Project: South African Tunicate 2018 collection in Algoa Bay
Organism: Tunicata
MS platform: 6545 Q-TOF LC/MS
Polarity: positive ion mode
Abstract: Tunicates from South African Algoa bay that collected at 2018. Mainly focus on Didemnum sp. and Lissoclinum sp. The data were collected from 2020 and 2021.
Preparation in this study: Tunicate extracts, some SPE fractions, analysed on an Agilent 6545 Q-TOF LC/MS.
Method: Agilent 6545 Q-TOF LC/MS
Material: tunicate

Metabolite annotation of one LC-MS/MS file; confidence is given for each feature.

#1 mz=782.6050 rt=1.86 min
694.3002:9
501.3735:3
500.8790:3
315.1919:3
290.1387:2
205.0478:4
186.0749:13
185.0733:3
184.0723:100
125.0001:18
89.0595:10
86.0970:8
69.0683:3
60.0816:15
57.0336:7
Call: Ion formula probably C45H85NO7P+. Confidence 0.85.
Fragment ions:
- 57.0336: C3H5O+
- 60.0816: C3H10N+
- 86.0970: C5H12N+
- 125.0001: C2H6O4P+
- 205.0478: C4H14O7P+

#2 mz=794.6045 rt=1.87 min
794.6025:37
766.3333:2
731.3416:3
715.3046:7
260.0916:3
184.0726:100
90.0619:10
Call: ether phosphatidylcholine; PC O-38:5; C46H84NO7P; [M+H]+. Sum composition; the individual chains are not resolved.

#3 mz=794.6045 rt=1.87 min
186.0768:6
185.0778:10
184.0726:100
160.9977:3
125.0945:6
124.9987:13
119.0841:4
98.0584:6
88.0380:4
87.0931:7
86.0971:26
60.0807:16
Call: [M+H]+ of PC O-38:5, C46H84NO7P (rule-based lipid annotation). Only the total of carbons and double bonds is known.
Fragment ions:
- 60.0807: C3H10N+
- 86.0971: C5H12N+
- 186.0768: C8H12NO4+

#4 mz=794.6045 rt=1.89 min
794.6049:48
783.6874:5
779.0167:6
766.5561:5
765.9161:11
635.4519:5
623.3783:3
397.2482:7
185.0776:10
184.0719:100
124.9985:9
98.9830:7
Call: Level 3: PC O-38:5 | C46H84NO7P | [M+H]+. Sum composition; the individual chains are not resolved.
Fragment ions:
- 397.2482: C22H38O4P+
- 794.6049: C46H85NO7P+ (precursor)

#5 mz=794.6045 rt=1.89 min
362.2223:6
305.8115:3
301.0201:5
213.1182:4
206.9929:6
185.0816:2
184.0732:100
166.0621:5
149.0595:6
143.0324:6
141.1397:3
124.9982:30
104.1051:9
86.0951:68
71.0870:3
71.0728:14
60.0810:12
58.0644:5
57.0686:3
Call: ether phosphatidylcholine; PC O-38:5; C46H84NO7P; [M+H]+. Sum composition; the individual chains are not resolved.
Fragment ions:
- 58.0644: C3H8N+
- 60.0810: C3H10N+
- 149.0595: C9H9O2+
- 166.0621: C5H13NO3P+

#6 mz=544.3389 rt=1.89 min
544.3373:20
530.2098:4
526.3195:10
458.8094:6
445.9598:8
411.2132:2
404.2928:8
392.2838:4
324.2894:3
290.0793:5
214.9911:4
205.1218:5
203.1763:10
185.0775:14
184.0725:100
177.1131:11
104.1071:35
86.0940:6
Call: Fragments are those of a lysophosphatidylcholine. Mass fits LPC 20:4, C28H50NO7P, as [M+H]+. Double-bond position and branching are not determined.
Fragment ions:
- 104.1071: C5H14NO+
- 205.1218: C13H17O2+
- 290.0793: C11H17NO6P+
- 404.2928: C21H43NO4P+
- 544.3373: C28H51NO7P+ (precursor)

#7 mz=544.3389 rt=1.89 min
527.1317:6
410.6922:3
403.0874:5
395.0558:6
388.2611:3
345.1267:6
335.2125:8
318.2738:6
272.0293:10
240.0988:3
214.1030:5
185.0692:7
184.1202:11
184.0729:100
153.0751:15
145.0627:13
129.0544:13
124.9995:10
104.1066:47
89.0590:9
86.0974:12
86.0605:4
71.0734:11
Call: Fragments are those of a lysophosphatidylcholine. Mass fits LPC 20:4, C28H50NO7P, as [M+H]+.
Fragment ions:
- 86.0974: C5H12N+
- 104.1066: C5H14NO+
- 124.9995: C2H6O4P+
- 129.0544: C6H9O3+

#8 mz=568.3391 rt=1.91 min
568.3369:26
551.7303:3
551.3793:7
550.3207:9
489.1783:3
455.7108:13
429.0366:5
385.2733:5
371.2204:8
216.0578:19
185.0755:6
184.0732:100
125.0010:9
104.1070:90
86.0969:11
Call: Lipid: LPC 22:6 (C30H50NO7P, [M+H]+).
Fragment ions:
- 86.0969: C5H12N+
- 104.1070: C5H14NO+
- 568.3369: C30H51NO7P+ (precursor)

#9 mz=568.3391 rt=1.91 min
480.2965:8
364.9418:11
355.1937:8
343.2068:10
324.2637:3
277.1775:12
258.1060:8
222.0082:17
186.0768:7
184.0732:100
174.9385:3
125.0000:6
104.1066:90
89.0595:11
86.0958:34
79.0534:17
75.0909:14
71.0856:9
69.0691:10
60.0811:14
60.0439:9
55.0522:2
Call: lysophosphatidylcholine; LPC 22:6; C30H50NO7P; [M+H]+. The chain is known only by its carbons and double bonds.
Fragment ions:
- 60.0439: C2H6NO+
- 60.0811: C3H10N+
- 69.0691: C5H9+
- 71.0856: C5H11+
- 79.0534: C6H7+
- 86.0958: C5H12N+
- 104.1066: C5H14NO+
- 125.0000: C2H6O4P+
- 222.0082: C10H7O4P+•

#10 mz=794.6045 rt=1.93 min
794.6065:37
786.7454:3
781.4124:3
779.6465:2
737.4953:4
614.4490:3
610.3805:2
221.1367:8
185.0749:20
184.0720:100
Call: Lipid: PC O-38:5 (C46H84NO7P, [M+H]+). Only the total of carbons and double bonds is known.

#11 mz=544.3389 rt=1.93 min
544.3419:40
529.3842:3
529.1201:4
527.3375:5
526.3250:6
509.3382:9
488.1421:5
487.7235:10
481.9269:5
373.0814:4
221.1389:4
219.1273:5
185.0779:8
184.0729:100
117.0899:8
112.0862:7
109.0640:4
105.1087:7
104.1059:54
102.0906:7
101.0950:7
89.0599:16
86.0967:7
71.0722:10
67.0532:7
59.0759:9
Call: LPC 20:4, C28H50NO7P, [M+H]+; lysophosphatidylcholine by its class-specific fragments.
Fragment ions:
- 86.0967: C5H12N+
- 102.0906: C5H12NO+
- 109.0640: C7H9O+
- 544.3419: C28H51NO7P+ (precursor)

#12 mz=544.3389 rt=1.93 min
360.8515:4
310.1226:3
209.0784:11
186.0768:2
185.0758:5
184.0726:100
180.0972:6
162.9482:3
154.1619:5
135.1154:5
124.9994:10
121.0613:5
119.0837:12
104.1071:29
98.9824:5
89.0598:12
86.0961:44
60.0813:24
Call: Fragments are those of a lysophosphatidylcholine. Mass fits LPC 20:4, C28H50NO7P, as [M+H]+.
Fragment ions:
- 60.0813: C3H10N+
- 86.0961: C5H12N+
- 104.1071: C5H14NO+
- 124.9994: C2H6O4P+

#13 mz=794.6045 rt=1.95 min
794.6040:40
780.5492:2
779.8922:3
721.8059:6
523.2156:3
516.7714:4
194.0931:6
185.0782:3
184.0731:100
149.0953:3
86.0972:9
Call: ether phosphatidylcholine; PC O-38:5; C46H84NO7P; [M+H]+.
Fragment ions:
- 86.0972: C5H12N+
- 194.0931: C7H17NO3P+
- 794.6040: C46H85NO7P+ (precursor)

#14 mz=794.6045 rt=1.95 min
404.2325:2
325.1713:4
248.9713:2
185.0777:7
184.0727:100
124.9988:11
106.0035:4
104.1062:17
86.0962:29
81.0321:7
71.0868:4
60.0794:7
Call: Lipid: PC O-38:5 (C46H84NO7P, [M+H]+).
Fragment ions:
- 86.0962: C5H12N+
- 104.1062: C5H14NO+
- 124.9988: C2H6O4P+

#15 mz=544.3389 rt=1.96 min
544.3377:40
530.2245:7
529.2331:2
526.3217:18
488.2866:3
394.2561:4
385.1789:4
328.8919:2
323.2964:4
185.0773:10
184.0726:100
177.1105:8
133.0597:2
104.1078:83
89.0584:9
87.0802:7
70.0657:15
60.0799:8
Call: lysophosphatidylcholine; LPC 20:4; C28H50NO7P; [M+H]+.
Fragment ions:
- 60.0799: C3H10N+
- 70.0657: C4H8N+
- 87.0802: C5H11O+
- 104.1078: C5H14NO+
- 385.1789: C19H30O6P+
- 544.3377: C28H51NO7P+ (precursor)

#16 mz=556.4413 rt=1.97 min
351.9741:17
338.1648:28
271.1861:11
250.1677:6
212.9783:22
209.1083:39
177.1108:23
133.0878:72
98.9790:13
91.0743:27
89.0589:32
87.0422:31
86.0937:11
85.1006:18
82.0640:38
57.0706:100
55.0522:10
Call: Ion formula C28H62NO9+; adduct and structure open. Class: Organooxygen compounds. Confidence 1.00.
Fragment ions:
- 57.0706: C4H9+
- 85.1006: C6H13+
- 89.0589: C4H9O2+
- 91.0743: C4H11O2+

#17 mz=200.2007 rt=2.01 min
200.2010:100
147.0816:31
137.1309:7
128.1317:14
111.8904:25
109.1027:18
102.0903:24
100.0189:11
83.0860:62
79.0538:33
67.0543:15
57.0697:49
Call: C12H26NO+; most likely C12H25NO as [M+H]+. No structure assigned. Confidence 0.94.
Chance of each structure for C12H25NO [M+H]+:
- Dodecanamide, CCCCCCCCCCCC(N)=O: 0.15
- N-[(2,2-dimethyloxan-4-yl)methyl]-2-methylpropan-1-amine, CC(C)CNCC1CCOC(C)(C)C1: 0.04
- 3-(dimethylamino)-2,2-diethyl-4,4-dimethylcyclobutan-1-ol, CCC1(CC)C(O)C(C)(C)C1N(C)C: 0.04
- other: 0.77
Fragment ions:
- 57.0697: C4H9+
- 67.0543: C5H7+
- 79.0538: C6H7+
- 83.0860: C6H11+
- 102.0903: C5H12NO+ (C7H14 lost)
- 200.2010: C12H26NO+ (precursor)

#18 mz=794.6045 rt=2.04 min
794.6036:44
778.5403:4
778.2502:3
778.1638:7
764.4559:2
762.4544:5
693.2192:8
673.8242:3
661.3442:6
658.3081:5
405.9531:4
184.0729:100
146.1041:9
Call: Lipid: PC O-38:5 (C46H84NO7P, [M+H]+). Sum composition; the individual chains are not resolved.
